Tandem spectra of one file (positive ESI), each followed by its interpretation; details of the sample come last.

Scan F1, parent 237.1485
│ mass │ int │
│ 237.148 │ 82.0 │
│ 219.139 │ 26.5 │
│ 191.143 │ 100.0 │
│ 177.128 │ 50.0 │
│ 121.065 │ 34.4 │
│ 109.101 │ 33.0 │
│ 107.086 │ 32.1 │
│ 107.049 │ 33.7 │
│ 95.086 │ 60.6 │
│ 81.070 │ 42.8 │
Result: Ion formula C14H21O3+; adduct and structure open. Estimated probability 1.00. tR 291 s.
Peak formulas, by exact mass: m/z 81.070 C6H9+ | m/z 95.086 C7H11+ | m/z 107.049 C7H7O+ | m/z 107.086 C8H11+ | m/z 109.101 C8H13+ | m/z 121.065 C8H9O+ | m/z 177.128 C12H17O+ (C2H4O2 lost) | m/z 191.143 C13H19O+ (CH2O2 lost) | m/z 219.139 C14H19O2+ (H2O lost) | m/z 237.148 C14H21O3+ precursor

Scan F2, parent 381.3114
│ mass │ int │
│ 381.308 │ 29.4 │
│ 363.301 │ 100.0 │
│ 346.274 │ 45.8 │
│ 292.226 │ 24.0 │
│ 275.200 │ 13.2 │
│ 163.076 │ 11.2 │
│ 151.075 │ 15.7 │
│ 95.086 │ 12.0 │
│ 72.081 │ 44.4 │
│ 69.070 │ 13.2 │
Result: Ion formula C22H41N2O3+; adduct and structure open. Estimated probability 0.99. tR 293 s.
Peak formulas, by exact mass: m/z 69.070 C5H9+ | m/z 72.081 C4H10N+ | m/z 95.086 C7H11+ | m/z 151.075 C9H11O2+ | m/z 163.076 C10H11O2+ | m/z 292.226 C18H30NO2+ (C4H11NO lost) | m/z 346.274 C22H36NO2+ (H2O + NH3 lost) | m/z 363.301 C22H39N2O2+ (H2O lost) | m/z 381.308 C22H41N2O3+ precursor

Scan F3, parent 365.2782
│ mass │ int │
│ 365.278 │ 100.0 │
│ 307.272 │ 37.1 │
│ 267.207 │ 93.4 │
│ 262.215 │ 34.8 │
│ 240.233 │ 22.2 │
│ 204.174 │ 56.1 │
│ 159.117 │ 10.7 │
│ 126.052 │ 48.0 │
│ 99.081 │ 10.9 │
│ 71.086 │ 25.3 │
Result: Ion formula C19H38N2NaO3+; adduct and structure open. Another ion of the same compound would help confirm this. Estimated probability 0.95. tR 297 s.
Peak formulas, by exact mass: m/z 71.086 C5H11+ | m/z 99.081 C6H11O+ | m/z 126.052 C4H9NNaO2+ | m/z 159.117 C12H15+ | m/z 240.233 C15H30NO+ | m/z 262.215 C15H29NNaO+ | m/z 267.207 C15H27N2O2+ (C4H11NaO lost) | m/z 307.272 C17H36N2NaO+ (C2H2O2 lost) | m/z 365.278 C19H38N2NaO3+ precursor

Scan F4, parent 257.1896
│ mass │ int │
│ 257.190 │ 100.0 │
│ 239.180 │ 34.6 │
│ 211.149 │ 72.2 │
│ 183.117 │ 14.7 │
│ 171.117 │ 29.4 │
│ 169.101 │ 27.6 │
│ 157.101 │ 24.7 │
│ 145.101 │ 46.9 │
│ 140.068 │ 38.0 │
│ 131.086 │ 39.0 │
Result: Ion formula C18H25O+; adduct and structure open. Estimated probability 1.00. tR 297 s.
Peak formulas, by exact mass: m/z 131.086 C10H11+ | m/z 145.101 C11H13+ | m/z 157.101 C12H13+ | m/z 169.101 C13H13+ (C5H12O lost) | m/z 171.117 C13H15+ (C5H10O lost) | m/z 183.117 C14H15+ (C4H10O lost) | m/z 211.149 C16H19+ (C2H6O lost) | m/z 239.180 C18H23+ (H2O lost) | m/z 257.190 C18H25O+ precursor

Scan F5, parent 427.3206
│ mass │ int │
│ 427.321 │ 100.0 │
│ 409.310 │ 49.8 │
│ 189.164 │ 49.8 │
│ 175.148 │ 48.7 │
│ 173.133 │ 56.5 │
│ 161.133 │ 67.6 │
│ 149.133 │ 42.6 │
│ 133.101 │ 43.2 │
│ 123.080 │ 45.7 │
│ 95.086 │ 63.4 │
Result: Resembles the [M+H-H2O]+ spectrum of enoxolone (CC1(C(=O)O)CCC2(C)CCC3(C)C(=CC(=O)C4C5(C)CCC(O)C(C)(C)C5CCC43C)C2C1, m/z 453.3363); the precursor differs by -C2H2. That gives C28H43O3+. The scaffold is a hypothesis. tR 302 s.
Peak formulas, by exact mass: m/z 95.086 C7H11+ | m/z 123.080 C8H11O+ | m/z 133.101 C10H13+ | m/z 149.133 C11H17+ | m/z 161.133 C12H17+ | m/z 173.133 C13H17+ | m/z 175.148 C13H19+ | m/z 189.164 C14H21+ | m/z 409.310 C28H41O2+ (H2O lost) | m/z 427.321 C28H43O3+ precursor

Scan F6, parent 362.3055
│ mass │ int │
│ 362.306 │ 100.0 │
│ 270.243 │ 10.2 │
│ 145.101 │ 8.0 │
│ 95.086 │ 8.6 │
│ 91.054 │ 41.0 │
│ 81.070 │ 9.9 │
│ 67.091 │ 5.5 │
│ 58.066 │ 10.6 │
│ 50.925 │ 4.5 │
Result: Ion formula C23H40NO2+; adduct and structure open. Estimated probability 1.00. tR 303 s.
Peak formulas, by exact mass: m/z 58.066 C3H8N+ | m/z 81.070 C6H9+ | m/z 91.054 C7H7+ | m/z 95.086 C7H11+ | m/z 145.101 C11H13+ | m/z 270.243 C16H32NO2+ (C7H8 lost) | m/z 362.306 C23H40NO2+ precursor

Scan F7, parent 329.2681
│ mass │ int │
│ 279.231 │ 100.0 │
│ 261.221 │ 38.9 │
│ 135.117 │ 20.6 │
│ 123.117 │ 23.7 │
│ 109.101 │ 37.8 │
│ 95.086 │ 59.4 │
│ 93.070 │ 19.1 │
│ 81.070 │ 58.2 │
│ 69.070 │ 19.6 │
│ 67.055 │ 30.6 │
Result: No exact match. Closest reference: FA 18:1;O methyl ester ([M+H-H2O]+ 295.2632), shifted by +34.0055 (+H2O2). Ion formula C19H37O4+. The formula is firmer than the structure. tR 303 s.
Peak formulas, by exact mass: m/z 67.055 C5H7+ | m/z 69.070 C5H9+ | m/z 81.070 C6H9+ | m/z 93.070 C7H9+ | m/z 95.086 C7H11+ | m/z 109.101 C8H13+ | m/z 123.117 C9H15+ | m/z 135.117 C10H15+ | m/z 279.231 C18H31O2+ (CH6O2 lost)

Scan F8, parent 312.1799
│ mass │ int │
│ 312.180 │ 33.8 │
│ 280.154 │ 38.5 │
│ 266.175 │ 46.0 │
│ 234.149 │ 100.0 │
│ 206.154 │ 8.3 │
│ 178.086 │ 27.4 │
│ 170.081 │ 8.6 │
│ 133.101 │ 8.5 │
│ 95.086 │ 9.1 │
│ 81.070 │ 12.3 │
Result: C16H26NO5+; most likely C16H25NO5 as [M+H]+. No structure assigned. Estimated probability 0.87. tR 306 s.
Peak formulas, by exact mass: m/z 81.070 C6H9+ | m/z 95.086 C7H11+ | m/z 133.101 C10H13+ | m/z 170.081 C8H12NO3+ | m/z 178.086 C10H12NO2+ | m/z 206.154 C13H20NO+ | m/z 234.149 C14H20NO2+ (C2H6O3 lost) | m/z 266.175 C15H24NO3+ (CH2O2 lost) | m/z 280.154 C15H22NO4+ (CH4O lost) | m/z 312.180 C16H26NO5+ precursor

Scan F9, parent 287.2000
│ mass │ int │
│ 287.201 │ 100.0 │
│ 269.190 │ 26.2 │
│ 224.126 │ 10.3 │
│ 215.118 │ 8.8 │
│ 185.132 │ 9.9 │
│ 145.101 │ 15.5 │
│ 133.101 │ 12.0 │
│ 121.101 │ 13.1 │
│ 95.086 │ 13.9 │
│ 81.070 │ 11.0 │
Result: Ion formula C19H27O2+; adduct and structure open. Estimated probability 0.99. tR 307 s.
Peak formulas, by exact mass: m/z 81.070 C6H9+ | m/z 95.086 C7H11+ | m/z 121.101 C9H13+ | m/z 133.101 C10H13+ | m/z 145.101 C11H13+ | m/z 185.132 C14H17+ | m/z 269.190 C19H25O+ (H2O lost) | m/z 287.201 C19H27O2+ precursor

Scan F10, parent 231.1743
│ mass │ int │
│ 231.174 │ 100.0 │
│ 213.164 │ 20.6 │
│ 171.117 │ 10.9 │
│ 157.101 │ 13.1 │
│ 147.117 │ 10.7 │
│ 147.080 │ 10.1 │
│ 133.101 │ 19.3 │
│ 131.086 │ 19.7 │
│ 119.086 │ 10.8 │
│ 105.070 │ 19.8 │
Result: Ion formula C16H23O+; adduct and structure open. Estimated probability 1.00. tR 312 s.
Peak formulas, by exact mass: m/z 105.070 C8H9+ | m/z 119.086 C9H11+ | m/z 131.086 C10H11+ | m/z 133.101 C10H13+ (C6H10O lost) | m/z 147.080 C10H11O+ (C6H12 lost) | m/z 147.117 C11H15+ (C5H8O lost) | m/z 157.101 C12H13+ (C4H10O lost) | m/z 171.117 C13H15+ (C3H8O lost) | m/z 213.164 C16H21+ (H2O lost) | m/z 231.174 C16H23O+ precursor

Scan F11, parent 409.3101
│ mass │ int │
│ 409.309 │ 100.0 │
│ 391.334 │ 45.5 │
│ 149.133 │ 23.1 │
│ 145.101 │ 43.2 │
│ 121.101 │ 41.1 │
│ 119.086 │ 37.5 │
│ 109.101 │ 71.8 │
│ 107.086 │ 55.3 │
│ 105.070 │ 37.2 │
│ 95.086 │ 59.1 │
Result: Ion formula C28H41O2+; adduct and structure open. Estimated probability 0.98. tR 316 s.
Peak formulas, by exact mass: m/z 95.086 C7H11+ | m/z 105.070 C8H9+ | m/z 107.086 C8H11+ | m/z 109.101 C8H13+ | m/z 119.086 C9H11+ | m/z 121.101 C9H13+ | m/z 145.101 C11H13+ | m/z 149.133 C11H17+ | m/z 409.309 C28H41O2+ precursor

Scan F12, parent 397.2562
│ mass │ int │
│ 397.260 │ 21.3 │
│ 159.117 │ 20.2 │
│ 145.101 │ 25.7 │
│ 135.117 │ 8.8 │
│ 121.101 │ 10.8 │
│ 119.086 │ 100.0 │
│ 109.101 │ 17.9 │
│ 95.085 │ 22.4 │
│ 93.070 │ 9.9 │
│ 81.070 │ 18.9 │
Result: Ion C22H37O6+; neutral C22H36O6, RDBE 5; structure open. tR 319 s.
Peak formulas, by exact mass: m/z 81.070 C6H9+ | m/z 93.070 C7H9+ | m/z 95.085 C7H11+ | m/z 109.101 C8H13+ | m/z 119.086 C9H11+ | m/z 121.101 C9H13+ | m/z 135.117 C10H15+ | m/z 145.101 C11H13+ | m/z 159.117 C12H15+ | m/z 397.260 C22H37O6+ precursor

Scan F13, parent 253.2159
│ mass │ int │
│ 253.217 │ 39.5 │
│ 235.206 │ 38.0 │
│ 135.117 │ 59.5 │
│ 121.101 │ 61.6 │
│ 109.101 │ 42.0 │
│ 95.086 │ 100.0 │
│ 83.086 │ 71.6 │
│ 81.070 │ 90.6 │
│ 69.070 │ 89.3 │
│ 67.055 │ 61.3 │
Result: Ion formula C16H29O2+; adduct and structure open. Class: Fatty Acyls. Estimated probability 1.00. tR 319 s.
Peak formulas, by exact mass: m/z 67.055 C5H7+ | m/z 69.070 C5H9+ | m/z 81.070 C6H9+ | m/z 83.086 C6H11+ | m/z 95.086 C7H11+ | m/z 109.101 C8H13+ | m/z 121.101 C9H13+ | m/z 135.117 C10H15+ | m/z 235.206 C16H27O+ (H2O lost) | m/z 253.217 C16H29O2+ precursor

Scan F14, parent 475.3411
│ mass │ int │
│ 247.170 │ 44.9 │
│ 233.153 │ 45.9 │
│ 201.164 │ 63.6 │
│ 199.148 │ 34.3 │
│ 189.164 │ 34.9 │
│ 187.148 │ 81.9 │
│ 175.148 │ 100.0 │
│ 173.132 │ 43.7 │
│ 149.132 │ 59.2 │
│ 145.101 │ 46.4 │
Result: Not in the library, but it fragments like ilexgeninA (CC1CCC2(C(=O)O)CCC3(C)C(=CCC4C5(C)CCC(O)C(C)(C(=O)O)C5CCC43C)C2C1(C)O) offset by -27.9949 = -CO. That gives C29H46O5 ([M+H]+). Treat the relationship as a lead only. tR 321 s.
Peak formulas, by exact mass: m/z 145.101 C11H13+ | m/z 149.132 C11H17+ | m/z 173.132 C13H17+ | m/z 175.148 C13H19+ | m/z 187.148 C14H19+ | m/z 189.164 C14H21+ | m/z 199.148 C15H19+ | m/z 201.164 C15H21+ | m/z 247.170 C16H23O2+

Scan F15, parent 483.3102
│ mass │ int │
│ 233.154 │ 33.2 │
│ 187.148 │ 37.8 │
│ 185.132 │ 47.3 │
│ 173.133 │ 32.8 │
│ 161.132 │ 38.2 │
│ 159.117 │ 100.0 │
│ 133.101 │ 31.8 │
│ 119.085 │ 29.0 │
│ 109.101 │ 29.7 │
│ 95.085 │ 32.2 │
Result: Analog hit: Arjungenin | CC1(C)CCC2(C(=O)O)CCC3(C)C(=CCC4C5(C)CC(O)C(O)C(C)(CO)C5CCC43C)C2C1O | [M+H-H2O]+ | delta -4.0313 | -H4. That gives C30H43O5+. Treat the relationship as a lead only. tR 322 s.
Peak formulas, by exact mass: m/z 95.085 C7H11+ | m/z 109.101 C8H13+ | m/z 119.085 C9H11+ | m/z 133.101 C10H13+ | m/z 159.117 C12H15+ | m/z 161.132 C12H17+ | m/z 173.133 C13H17+ | m/z 185.132 C14H17+ | m/z 187.148 C14H19+

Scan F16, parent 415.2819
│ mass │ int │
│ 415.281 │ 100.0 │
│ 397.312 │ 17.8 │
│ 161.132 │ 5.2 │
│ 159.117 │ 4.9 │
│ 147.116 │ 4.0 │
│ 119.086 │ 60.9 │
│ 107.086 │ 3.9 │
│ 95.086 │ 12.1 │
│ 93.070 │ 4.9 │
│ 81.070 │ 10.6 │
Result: C24H40NaO4+; most likely C24H40O4 as [M+Na]+. No structure assigned. Class: Steroids and steroid derivatives. Estimated probability 0.96. tR 322 s.
Peak formulas, by exact mass: m/z 81.070 C6H9+ | m/z 93.070 C7H9+ | m/z 95.086 C7H11+ | m/z 107.086 C8H11+ | m/z 119.086 C9H11+ | m/z 147.116 C11H15+ | m/z 159.117 C12H15+ | m/z 161.132 C12H17+ | m/z 415.281 C24H40NaO4+ precursor

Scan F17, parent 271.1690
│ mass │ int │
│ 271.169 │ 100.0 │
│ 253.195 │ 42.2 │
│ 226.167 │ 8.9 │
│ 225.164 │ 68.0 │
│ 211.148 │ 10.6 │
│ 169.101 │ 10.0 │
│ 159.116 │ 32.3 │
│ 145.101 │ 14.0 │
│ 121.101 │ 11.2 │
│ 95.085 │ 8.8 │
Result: Ion formula C18H23O2+; adduct and structure open. Estimated probability 0.98. tR 323 s.
Peak formulas, by exact mass: m/z 95.085 C7H11+ | m/z 121.101 C9H13+ | m/z 145.101 C11H13+ | m/z 159.116 C12H15+ | m/z 169.101 C13H13+ | m/z 211.148 C16H19+ (C2H4O2 lost) | m/z 225.164 C17H21+ (CH2O2 lost) | m/z 271.169 C18H23O2+ precursor

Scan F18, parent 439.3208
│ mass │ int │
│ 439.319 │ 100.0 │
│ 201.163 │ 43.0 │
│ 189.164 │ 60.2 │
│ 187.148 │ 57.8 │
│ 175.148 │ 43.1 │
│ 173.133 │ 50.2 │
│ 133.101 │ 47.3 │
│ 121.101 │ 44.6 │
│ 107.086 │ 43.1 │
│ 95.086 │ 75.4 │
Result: Ion formula C29H43O3+; adduct and structure open. Estimated probability 1.00. tR 326 s.
Peak formulas, by exact mass: m/z 95.086 C7H11+ | m/z 107.086 C8H11+ | m/z 121.101 C9H13+ | m/z 133.101 C10H13+ | m/z 173.133 C13H17+ | m/z 175.148 C13H19+ | m/z 187.148 C14H19+ | m/z 189.164 C14H21+ | m/z 201.163 C15H21+ | m/z 439.319 C29H43O3+ precursor

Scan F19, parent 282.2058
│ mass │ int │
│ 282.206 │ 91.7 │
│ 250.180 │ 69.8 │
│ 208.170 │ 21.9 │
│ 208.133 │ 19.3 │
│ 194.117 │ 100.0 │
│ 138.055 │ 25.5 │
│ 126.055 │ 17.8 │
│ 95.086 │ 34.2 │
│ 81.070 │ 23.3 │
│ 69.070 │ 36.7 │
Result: Ion formula C16H28NO3+; adduct and structure open. Estimated probability 0.98. tR 329 s.
Peak formulas, by exact mass: m/z 69.070 C5H9+ | m/z 81.070 C6H9+ | m/z 95.086 C7H11+ | m/z 126.055 C6H8NO2+ | m/z 138.055 C7H8NO2+ | m/z 194.117 C11H16NO2+ (C5H12O lost) | m/z 208.133 C12H18NO2+ (C4H10O lost) | m/z 208.170 C13H22NO+ (C3H6O2 lost) | m/z 250.180 C15H24NO2+ (CH4O lost) | m/z 282.206 C16H28NO3+ precursor

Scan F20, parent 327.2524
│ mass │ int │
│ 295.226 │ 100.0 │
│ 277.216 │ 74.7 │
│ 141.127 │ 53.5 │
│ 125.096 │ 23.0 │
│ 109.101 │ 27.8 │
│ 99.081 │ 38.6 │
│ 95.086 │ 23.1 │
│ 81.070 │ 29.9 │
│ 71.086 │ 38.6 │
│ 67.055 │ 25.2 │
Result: C19H35O4+; most likely C19H34O4 as [M+H]+. No structure assigned. Estimated probability 0.98. tR 334 s.
Chance of each structure for C19H34O4 [M+H]+: CCCCCC(=O)CCCC(=O)CCCCCCCC(=O)OC (in silico): 0.12 | other: 0.88
Peak formulas, by exact mass: m/z 67.055 C5H7+ | m/z 71.086 C5H11+ | m/z 81.070 C6H9+ | m/z 95.086 C7H11+ | m/z 99.081 C6H11O+ | m/z 109.101 C8H13+ | m/z 125.096 C8H13O+ | m/z 141.127 C9H17O+ | m/z 277.216 C18H29O2+ (CH6O2 lost) | m/z 295.226 C18H31O3+ (CH4O lost)

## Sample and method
Source: Mus musculus
MS platform: Q Exactive
Preparation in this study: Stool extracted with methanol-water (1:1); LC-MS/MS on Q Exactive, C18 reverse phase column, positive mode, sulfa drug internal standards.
Latitude and longitude as deposited: 42.06 N, 87.67 W
Sleep: sleep deprivation
Material: stool
Strain: C57BL/6N
Time: necropsy
Treatment: MV
Method: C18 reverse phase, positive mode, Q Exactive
Extract: methanol-water (1:1)
Study: ONR Primary - Stool
Repository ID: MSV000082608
